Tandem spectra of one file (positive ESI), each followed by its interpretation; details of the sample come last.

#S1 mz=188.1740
#1 (100.0741,60) = C5H10NO+
#2 (85.0819,6)
#3 (84.0798,35) = C5H10N+
#4 (72.0791,100) = C4H10N+
Which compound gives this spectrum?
Ion C9H22N3O+, likely [M+H]+ of C9H21N3O; structure open. RT = 13 s.
Chance of each structure for C9H21N3O [M+H]+: N1-Acetylspermidine, CC(=O)NCCCNCCCCN, p=27%; something else, p=73%

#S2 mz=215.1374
#1 (84.0792,21) = C5H10N+
#2 (73.0825,5)
#3 (72.0797,100) = C4H10N+
#4 (70.0644,17) = C4H8N+
What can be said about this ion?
Ion C10H19N2O3+, likely [M+H]+ of C10H18N2O3; structure open. Likely class: Carboxylic acids and derivatives. RT = 21 s

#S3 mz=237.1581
#1 (149.0575,30) = C9H9O2+
#2 (122.0671,4)
#3 (121.0633,100) = C8H9O+
#4 (120.0779,7) = C8H10N+
#5 (107.0479,48) = C7H7O+
#6 (103.0520,16) = C8H7+
#7 (93.0692,9) = C7H9+
#8 (91.0527,10) = C7H7+
#9 (77.0370,8) = C6H5+
#10 (72.0795,15) = C4H10N+
Identity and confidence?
Ion C13H21N2O2+, likely [M+H]+ of C13H20N2O2; structure open. Likely class: Benzene and substituted derivatives. RT = 57 s.
Chance of each structure for C13H20N2O2 [M+H]+: NCCCCNC(=O)CCc1cccc(O)c1 (in silico), p=17%; N-(4-aminobutyl)-3-(2-hydroxyphenyl)propanamide, NCCCCNC(=O)CCc1ccccc1O, p=5%; something else, p=78%

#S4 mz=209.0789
#1 (147.0449,13)
#2 (131.0476,32) = C9H7O+
#3 (123.0430,24) = C7H7O2+
#4 (121.0363,5)
#5 (120.0803,7)
#6 (104.0533,6)
#7 (103.0522,100) = C8H7+
#8 (95.0495,7) = C6H7O+
#9 (84.9592,5)
#10 (53.9792,5)
Best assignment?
Composition C11H13O4+; not identified further. RT = 157 s.
Chance of each structure: 5-(3,4-Dihydroxybenzyl)-4,5-dihydrofuran-2(3H)-one, O=C1CCC(Cc2ccc(O)c(O)c2)O1 as [M+H]+, p=17%; 4-Hydroxy-(3',4'-dihydroxyphenyl)-valeric acid, O=C(O)CCC(O)Cc1ccc(O)c(O)c1 as [M+H-H2O]+, p=5%; 5-[(2,3-dihydroxyphenyl)methyl]oxolan-2-one, O=C1CCC(Cc2cccc(O)c2O)O1 as [M+H]+, p=3%; something else, p=75%

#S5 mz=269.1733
#1 (179.1052,48) = C11H15O2+
#2 (149.0940,32) = C10H13O+
#3 (147.1158,47) = C11H15+
#4 (145.0999,53) = C11H13+
#5 (133.1004,85) = C10H13+
#6 (131.0836,33) = C10H11+
#7 (121.0993,50) = C9H13+
#8 (119.0837,63) = C9H11+
#9 (109.0994,48) = C8H13+
#10 (107.0837,71) = C8H11+
#11 (105.0682,100) = C8H9+
#12 (95.0837,52) = C7H11+
#13 (93.0683,53) = C7H9+
#14 (91.0530,44) = C7H7+
Annotation?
Composition C15H25O4+; not identified further. Likely class: Prenol lipids. RT = 163 s.
Chance of each structure for C15H24O4 [M+H]+: Deoxydihydro-artemisinin, CC1CCC2C(C)C(O)OC3OC4(C)CCC1C32O4, p=6%; CC1CCC2C(C)COC3OC4(C)CCC1C32OO4, p=4%; something else, p=90%

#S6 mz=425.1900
#1 (407.1829,11)
#2 (389.1670,24) = C20H25N2O6+
#3 (341.1470,63) = C19H21N2O4+
#4 (265.1232,23)
#5 (264.1216,100) = C14H18NO4+
#6 (263.1408,13) = C19H19O+
#7 (247.1144,10)
#8 (246.1134,30)
#9 (198.0891,24) = C13H12NO+
#10 (130.0631,14) = C9H8N+
#11 (120.0780,36) = C8H10N+
#12 (117.0728,10)
#13 (116.0690,28) = C5H10NO2+
#14 (70.0636,13) = C4H8N+
Annotation?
Ion C20H29N2O8+, likely [M+H]+ of C20H28N2O8; structure open. Likely class: Carboxylic acids and derivatives. RT = 163 s.
Chance of each structure for C20H28N2O8 [M+H]+: O=C(CNC(Cc1ccccc1)C(=O)N1CCCC1C(=O)O)C(O)C(O)C(O)CO (in silico), p=19%; O=C(O)C1CCCN1C(=O)C(Cc1ccccc1)NCC1(O)OC(CO)C(O)C1O (in silico), p=4%; something else, p=77%

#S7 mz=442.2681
#1 (442.2683,23) = C25H36N3O4+ precursor
#2 (221.0802,9) = C12H13O4+
#3 (220.1333,6) = C13H18NO2+
#4 (215.1374,5) = C10H19N2O3+
#5 (207.1201,8)
#6 (206.1158,100) = C12H16NO2+
#7 (150.0610,5)
#8 (149.0579,28) = C9H9O2+
#9 (148.0730,7) = C9H10NO+
#10 (121.0635,5) = C8H9O+
#11 (120.0781,5) = C8H10N+
#12 (86.0948,8) = C5H12N+
#13 (84.0797,7) = C5H10N+
#14 (70.0646,6) = C4H8N+
What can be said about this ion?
Ion C25H36N3O4+, likely [M+H]+ of C25H35N3O4; structure open. RT = 198 s.
Chance of each structure for C25H35N3O4 [M+H]+: O=C(CCc1ccccc1O)NCCCCNCCCNC(=O)CCc1ccccc1O (in silico), p=14%; something else, p=86%

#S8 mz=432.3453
#1 (416.3408,11)
#2 (415.3430,35)
#3 (414.3353,100) = C27H44NO2+
#4 (385.3092,11) = C26H41O2+
#5 (273.2206,53) = C19H29O+
#6 (256.2097,8)
#7 (255.2086,40) = C19H27+
#8 (163.1094,13) = C11H15O+
#9 (161.1306,63) = C12H17+
#10 (159.1154,15) = C12H15+
#11 (147.1167,10) = C11H15+
#12 (135.1171,12) = C10H15+
#13 (131.0857,11) = C10H11+
#14 (84.0787,10) = C5H10N+
What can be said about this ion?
Ion C27H46NO3+, likely [M+H]+ of C27H45NO3; structure open. Likely class: Steroids and steroid derivatives. RT = 264 s.
Chance of each structure for C27H45NO3 [M+H]+: CC1CNC2(OC3CC4C5CCC6CC(O)CCC6(C)C5CCC4(C)C3C2C)C(O)C1, p=9%; CC1CNC2C(C)C3C(CC4C5CCC6CC(O)CCC6(C)C5CCC43C)OC2(O)C1, p=4%; CC1CNC2(CC1O)OC1CC3C4CCC5CC(O)CCC5(C)C4CCC3(C)C1C2C, p=4%; something else, p=83%

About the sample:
Source: Homo sapiens
Instrument: maXis
Preparation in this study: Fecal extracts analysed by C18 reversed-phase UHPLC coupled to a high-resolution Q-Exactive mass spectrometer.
Clinical group: inflammatory bowel disease
Material: feces
Study: IBD Severity Part 2 Human Samples
Accession: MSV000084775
